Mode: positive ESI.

spec = Spectrum(spectrumId="S1", precursorMz=581.4361, chargeState="1+", mz=[81.0700, 95.0857, 105.0701, 107.0859, 109.1014, 119.0858, 121.1014, 133.1012, 145.1015, 157.1015, 175.1489, 177.1644, 201.1639, 203.1796], intensity=[44, 70, 41, 43, 40, 100, 61, 44, 36, 33, 31, 44, 33, 29], ion=["C6H9+", "C7H11+", "C8H9+", "C8H11+", "C8H13+", "C9H11+", "C9H13+", "C10H13+", "C11H13+", "C12H13+", "C13H19+", "C13H21+", "C15H21+", "C15H23+"])
Interpretation: Ion formula probably C41H57O2+. (p = 0.72). RT 8.4 min. Collision energy 30.

spec = Spectrum(spectrumId="S2", precursorMz=366.2645, chargeState="1+", mz=[88.1123], intensity=[100], ion=["C5H14N+"])
Interpretation: Ion formula probably C21H36NO4+. (p = 0.81). RT 8.4 min. Collision energy 30.

spec = Spectrum(spectrumId="S3", precursorMz=149.0236, chargeState="1+", mz=[93.0337, 121.0285, 121.0396, 149.0236], intensity=[2, 23, 5, 100], ion=["C6H5O+", "C7H5O2+", "", "C8H5O3+ precursor"])
Interpretation: Composition C8H5O3+; not identified further. (p = 1.00). RT 8.4 min. Collision energy 30.

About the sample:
Organism: Arabidopsis thaliana
Instrument: Thermo Q Exactive HF hybrid Orbitrap
Material: plant tissue
Method: lipidomics, CSH C18, positive mode
Title: Arabidopsis Nit1 knockout metabolomics
